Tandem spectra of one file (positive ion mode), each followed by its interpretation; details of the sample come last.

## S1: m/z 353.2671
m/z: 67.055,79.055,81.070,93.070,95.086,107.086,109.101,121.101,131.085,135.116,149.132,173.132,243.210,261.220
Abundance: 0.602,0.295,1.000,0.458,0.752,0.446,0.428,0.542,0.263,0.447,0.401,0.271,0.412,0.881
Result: The ion is C21H37O4+. Estimated probability 1.00. It comes off at 627 s.
Annotated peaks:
261.220 C18H29O+ (C3H8O3 lost)
243.210 C18H27+
173.132 C13H17+
149.132 C11H17+
135.116 C10H15+
131.085 C10H11+
121.101 C9H13+
109.101 C8H13+
107.086 C8H11+
95.086 C7H11+
93.070 C7H9+
81.070 C6H9+
79.055 C6H7+
67.055 C5H7+

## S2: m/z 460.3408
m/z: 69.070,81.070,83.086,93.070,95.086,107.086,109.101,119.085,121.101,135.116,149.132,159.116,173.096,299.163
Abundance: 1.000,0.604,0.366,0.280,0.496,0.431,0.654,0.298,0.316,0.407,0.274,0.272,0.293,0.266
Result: Ion C28H46NO4+, likely [M+NH4]+ of C28H42O4; structure open. Estimated probability 0.98. It comes off at 631 s.
Annotated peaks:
173.096 C12H13O+
159.116 C12H15+
149.132 C11H17+
135.116 C10H15+
121.101 C9H13+
119.085 C9H11+
109.101 C8H13+
107.086 C8H11+
95.086 C7H11+
93.070 C7H9+
83.086 C6H11+
81.070 C6H9+
69.070 C5H9+

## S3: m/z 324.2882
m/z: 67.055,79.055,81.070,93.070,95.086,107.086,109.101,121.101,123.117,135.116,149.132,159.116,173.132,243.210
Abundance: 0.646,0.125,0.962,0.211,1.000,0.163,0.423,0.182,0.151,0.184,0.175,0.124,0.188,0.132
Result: The ion is C20H38NO2+. Class: Fatty Acyls. Estimated probability 1.00. It comes off at 639 s.
Annotated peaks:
243.210 C18H27+ (C2H11NO2 lost)
173.132 C13H17+
159.116 C12H15+
149.132 C11H17+
135.116 C10H15+
123.117 C9H15+
121.101 C9H13+
109.101 C8H13+
107.086 C8H11+
95.086 C7H11+
93.070 C7H9+
81.070 C6H9+
79.055 C6H7+
67.055 C5H7+

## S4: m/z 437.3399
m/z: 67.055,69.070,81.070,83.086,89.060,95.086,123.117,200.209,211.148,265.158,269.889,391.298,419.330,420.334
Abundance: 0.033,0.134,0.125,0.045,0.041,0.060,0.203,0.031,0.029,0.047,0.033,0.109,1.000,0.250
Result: The ion is C30H45O2+. Estimated probability 0.94. It comes off at 648 s.
Annotated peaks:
419.330 C30H43O+ (H2O lost)
391.298 C28H39O+ (C2H6O lost)
265.158 C19H21O+
123.117 C9H15+
95.086 C7H11+
83.086 C6H11+
81.070 C6H9+
69.070 C5H9+

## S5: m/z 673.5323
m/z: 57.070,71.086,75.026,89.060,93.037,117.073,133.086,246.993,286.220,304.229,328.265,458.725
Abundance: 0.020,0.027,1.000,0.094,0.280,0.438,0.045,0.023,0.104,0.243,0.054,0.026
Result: Unknown. It comes off at 653 s.

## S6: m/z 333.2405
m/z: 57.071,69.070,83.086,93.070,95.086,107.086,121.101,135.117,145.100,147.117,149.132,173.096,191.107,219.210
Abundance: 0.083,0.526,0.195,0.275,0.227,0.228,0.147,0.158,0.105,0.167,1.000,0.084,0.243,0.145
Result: Ion C21H33O3+, likely [M+H]+ of C21H32O3; structure open. Estimated probability 0.80. It comes off at 660 s.
Candidates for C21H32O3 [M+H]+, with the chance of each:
Demethylincisterol A3, CC(C)C(C)C=CC(C)C1CCC2C3=CC(=O)OC3(O)CCC21C: 0.33
Camphosterol A, CC(C=CC(C)C1CCC2C3=CC(=O)OC3CCC21C)C(C)CO: 0.12
Fusariumin C, CCC(C)C(C)C=CC(C)C1CCC2=C(C(=O)O)C(=O)CCC21C: 0.05
Fusosteride A, CC(C)C(C)C=CC(C)C1CCC2=C(CC(=O)O)C(=O)CCC21C: 0.05
other: 0.45
Annotated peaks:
219.210 C16H27+
191.107 C12H15O2+
173.096 C12H13O+
149.132 C11H17+
147.117 C11H15+
145.100 C11H13+
135.117 C10H15+
121.101 C9H13+
107.086 C8H11+
95.086 C7H11+
93.070 C7H9+
83.086 C6H11+
69.070 C5H9+
57.071 C4H9+

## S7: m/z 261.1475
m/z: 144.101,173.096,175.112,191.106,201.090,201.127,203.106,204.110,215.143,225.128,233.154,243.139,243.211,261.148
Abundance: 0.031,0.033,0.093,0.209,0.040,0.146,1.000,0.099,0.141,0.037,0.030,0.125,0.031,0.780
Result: The ion is C16H21O3+. Estimated probability 0.99. It comes off at 663 s.
Annotated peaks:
261.148 precursor
243.139 C16H19O2+ (H2O lost)
215.143 C15H19O+ (CH2O2 lost)
203.106 C13H15O2+ (C3H6O lost)
201.127 C14H17O+ (C2H4O2 lost)
201.090 C13H13O2+ (C3H8O lost)
191.106 C12H15O2+ (C4H6O lost)
175.112 C12H15O+ (C4H6O2 lost)

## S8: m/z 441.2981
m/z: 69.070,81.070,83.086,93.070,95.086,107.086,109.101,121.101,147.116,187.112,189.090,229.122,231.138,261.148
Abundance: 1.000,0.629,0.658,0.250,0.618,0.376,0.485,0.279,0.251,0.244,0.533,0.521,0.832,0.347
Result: The ion is C28H41O4+. Estimated probability 0.99. It comes off at 665 s.
Annotated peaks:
261.148 C16H21O3+
231.138 C15H19O2+
229.122 C15H17O2+
189.090 C12H13O2+
187.112 C13H15O+
147.116 C11H15+
121.101 C9H13+
109.101 C8H13+
107.086 C8H11+
95.086 C7H11+
93.070 C7H9+
83.086 C6H11+
81.070 C6H9+
69.070 C5H9+

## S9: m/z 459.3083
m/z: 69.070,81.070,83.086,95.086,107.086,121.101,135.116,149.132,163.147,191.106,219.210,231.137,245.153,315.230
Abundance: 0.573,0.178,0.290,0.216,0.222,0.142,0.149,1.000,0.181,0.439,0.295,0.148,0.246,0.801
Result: The ion is C28H43O5+. Estimated probability 0.98. It comes off at 666 s.
Annotated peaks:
315.230 C21H31O2+
245.153 C16H21O2+
231.137 C15H19O2+
219.210 C16H27+
191.106 C12H15O2+
163.147 C12H19+
149.132 C11H17+
135.116 C10H15+
121.101 C9H13+
107.086 C8H11+
95.086 C7H11+
83.086 C6H11+
81.070 C6H9+
69.070 C5H9+

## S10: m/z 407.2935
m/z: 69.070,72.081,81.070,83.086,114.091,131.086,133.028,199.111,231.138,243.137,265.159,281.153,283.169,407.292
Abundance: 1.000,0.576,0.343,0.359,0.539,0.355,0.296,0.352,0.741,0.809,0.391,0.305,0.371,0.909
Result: The ion is C28H39O2+. Another ion of the same compound would help confirm this. Estimated probability 0.93. It comes off at 668 s.
Annotated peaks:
407.292 precursor
283.169 C19H23O2+
281.153 C19H21O2+
265.159 C19H21O+
243.137 C16H19O2+
231.138 C15H19O2+
199.111 C14H15O+
133.028 C8H5O2+
131.086 C10H11+
83.086 C6H11+
81.070 C6H9+
69.070 C5H9+

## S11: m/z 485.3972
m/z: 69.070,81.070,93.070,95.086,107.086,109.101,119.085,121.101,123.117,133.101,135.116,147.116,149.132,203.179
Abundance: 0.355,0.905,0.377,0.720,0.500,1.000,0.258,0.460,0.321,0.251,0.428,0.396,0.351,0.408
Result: Ion C32H53O3+, likely [M+H]+ of C32H52O3; structure open. Estimated probability 0.95. It comes off at 670 s.
Candidates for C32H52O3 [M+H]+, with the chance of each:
CC(=O)OC1CCC2(C)C(CCC3(C)C2CCC2C4C5OCC4(CCC5(C)C)CCC23C)C1(C)C: 0.07
CC(=O)OC1CCC2(C)C3=C(CCC2C1(C)C)C1(C)CCC(C(C)CCC(=O)C(C)C)C1(C)CC3: 0.06
CC(=O)OC1CCC23CC24CCC2(C)C(C(C)CCC(=O)C(C)C)CCC2(C)C4CCC3C1(C)C: 0.03
CC(=O)OC1CC(C)(C)C2CCC3(C)C(CCC4C5C6OCC5(CCC6(C)C)CCC43C)C2(C)C1: 0.03
other: 0.81
Annotated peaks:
203.179 C15H23+
149.132 C11H17+
147.116 C11H15+
135.116 C10H15+
133.101 C10H13+
123.117 C9H15+
121.101 C9H13+
119.085 C9H11+
109.101 C8H13+
107.086 C8H11+
95.086 C7H11+
93.070 C7H9+
81.070 C6H9+
69.070 C5H9+

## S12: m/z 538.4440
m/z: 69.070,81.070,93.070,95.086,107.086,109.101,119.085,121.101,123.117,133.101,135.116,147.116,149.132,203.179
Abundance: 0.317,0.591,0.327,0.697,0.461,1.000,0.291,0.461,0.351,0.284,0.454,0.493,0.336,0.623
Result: Ion C32H60NO5+, likely [M+NH4]+ of C32H56O5; structure open. Estimated probability 0.95. It comes off at 672 s.
Annotated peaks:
203.179 C15H23+
149.132 C11H17+
147.116 C11H15+
135.116 C10H15+
133.101 C10H13+
123.117 C9H15+
121.101 C9H13+
119.085 C9H11+
109.101 C8H13+
107.086 C8H11+
95.086 C7H11+
93.070 C7H9+
81.070 C6H9+
69.070 C5H9+

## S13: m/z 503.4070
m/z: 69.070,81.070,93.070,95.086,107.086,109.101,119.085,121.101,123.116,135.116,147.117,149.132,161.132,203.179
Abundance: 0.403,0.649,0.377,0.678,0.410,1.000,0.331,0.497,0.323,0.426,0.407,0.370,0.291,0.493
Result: The ion is C32H55O4+. Class: Prenol lipids. Estimated probability 1.00. It comes off at 680 s.
Annotated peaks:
203.179 C15H23+
161.132 C12H17+
149.132 C11H17+
147.117 C11H15+
135.116 C10H15+
123.116 C9H15+
121.101 C9H13+
119.085 C9H11+
109.101 C8H13+
107.086 C8H11+
95.086 C7H11+
93.070 C7H9+
81.070 C6H9+
69.070 C5H9+

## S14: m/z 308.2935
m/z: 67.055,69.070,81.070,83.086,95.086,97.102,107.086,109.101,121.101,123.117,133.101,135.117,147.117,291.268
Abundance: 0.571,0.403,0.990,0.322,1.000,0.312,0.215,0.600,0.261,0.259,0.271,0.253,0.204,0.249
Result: The ion is C20H38NO+. Estimated probability 1.00. It comes off at 690 s.
Annotated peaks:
291.268 C20H35O+ (NH3 lost)
147.117 C11H15+
135.117 C10H15+
133.101 C10H13+
123.117 C9H15+
121.101 C9H13+
109.101 C8H13+
107.086 C8H11+
97.102 C7H13+
95.086 C7H11+
83.086 C6H11+
81.070 C6H9+
69.070 C5H9+
67.055 C5H7+

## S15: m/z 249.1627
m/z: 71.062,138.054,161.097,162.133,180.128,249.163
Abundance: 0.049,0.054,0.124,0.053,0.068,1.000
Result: No annotation. It comes off at 698 s.

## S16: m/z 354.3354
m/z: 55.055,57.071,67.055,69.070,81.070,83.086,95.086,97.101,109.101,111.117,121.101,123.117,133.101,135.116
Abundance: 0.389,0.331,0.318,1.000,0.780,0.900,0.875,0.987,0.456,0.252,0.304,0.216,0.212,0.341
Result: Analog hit: FA 22:1 amide | [M+H]+ | delta +15.9949 | +O. (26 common, 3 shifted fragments) Ion C22H44NO2+, neutral C22H43NO2. The link is tentative. It comes off at 700 s.
Annotated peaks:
135.116 C10H15+
123.117 C9H15+
121.101 C9H13+
111.117 C8H15+
109.101 C8H13+
97.101 C7H13+
95.086 C7H11+
83.086 C6H11+
81.070 C6H9+
69.070 C5H9+
67.055 C5H7+
57.071 C4H9+
55.055 C4H7+

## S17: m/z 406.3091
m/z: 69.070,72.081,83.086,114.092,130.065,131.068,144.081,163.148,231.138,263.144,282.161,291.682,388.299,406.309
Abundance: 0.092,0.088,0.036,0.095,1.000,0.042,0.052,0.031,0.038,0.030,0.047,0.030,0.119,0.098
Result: Ion C28H40NO+, likely [M+H]+ of C28H39NO; structure open. Estimated probability 0.92. It comes off at 703 s.
Candidates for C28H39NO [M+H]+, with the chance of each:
Nominine, C=C1CCC2(C)C(C)CCC(O)C2(CCC=C(C)C)C1Cc1c[nH]c2ccccc12: 0.20
CC(C)=CCCC1(C)C2=C(CCC1O)C(C)(Cc1c[nH]c3ccccc13)C(C)CC2: 0.07
Emeniveol, C=C1C(Cc2c[nH]c3ccccc23)CCC2C1(C)CCC(O)C2(C)CCC=C(C)C: 0.03
other: 0.70
Annotated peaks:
406.309 precursor
388.299 C28H38N+ (H2O lost)
144.081 C10H10N+
130.065 C9H8N+
114.092 C6H12NO+
72.081 C4H10N+
69.070 C5H9+

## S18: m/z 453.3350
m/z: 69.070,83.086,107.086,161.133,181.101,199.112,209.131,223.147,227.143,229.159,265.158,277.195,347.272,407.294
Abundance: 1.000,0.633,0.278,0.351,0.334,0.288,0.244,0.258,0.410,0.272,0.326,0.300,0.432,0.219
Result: Tentative composition C30H45O3+. Estimated probability 0.88. It comes off at 717 s.
Annotated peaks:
407.294 C28H39O2+ (C2H6O lost)
347.272 C26H35+
277.195 C21H25+
265.158 C19H21O+
229.159 C16H21O+
227.143 C16H19O+
223.147 C17H19+
209.131 C16H17+
199.112 C14H15O+
181.101 C14H13+
161.133 C12H17+
107.086 C8H11+
83.086 C6H11+
69.070 C5H9+

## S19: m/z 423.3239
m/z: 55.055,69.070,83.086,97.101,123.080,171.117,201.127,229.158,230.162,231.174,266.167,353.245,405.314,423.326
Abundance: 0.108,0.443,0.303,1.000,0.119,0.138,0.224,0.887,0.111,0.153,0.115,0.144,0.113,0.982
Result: Tentative composition C29H43O2+. Class: Steroids and steroid derivatives. Estimated probability 0.89. It comes off at 717 s.
Annotated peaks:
423.326 precursor
405.314 C29H41O+ (H2O lost)
266.167 C19H22O+•
231.174 C16H23O+
229.158 C16H21O+
201.127 C14H17O+
171.117 C13H15+
123.080 C8H11O+
97.101 C7H13+
83.086 C6H11+
69.070 C5H9+
55.055 C4H7+

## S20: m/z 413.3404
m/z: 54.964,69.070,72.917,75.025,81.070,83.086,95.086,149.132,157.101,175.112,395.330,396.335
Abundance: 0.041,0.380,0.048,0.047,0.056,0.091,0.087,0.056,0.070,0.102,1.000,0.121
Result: The ion is C28H45O2+. Estimated probability 0.98. It comes off at 724 s.
Annotated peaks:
395.330 C28H43O+ (H2O lost)
175.112 C12H15O+
157.101 C12H13+
149.132 C11H17+
95.086 C7H11+
83.086 C6H11+
81.070 C6H9+
69.070 C5H9+

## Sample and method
Organisms in the study include: Bacteria, Fungi
Acquired on: Q Exactive Plus
Study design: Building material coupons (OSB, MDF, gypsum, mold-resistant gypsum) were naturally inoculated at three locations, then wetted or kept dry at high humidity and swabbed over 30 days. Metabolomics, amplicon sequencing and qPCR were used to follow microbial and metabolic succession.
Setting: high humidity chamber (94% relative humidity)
Material: building material coupon swab
Dataset: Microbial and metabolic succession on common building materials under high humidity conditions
Tags: metabolomics, built environment
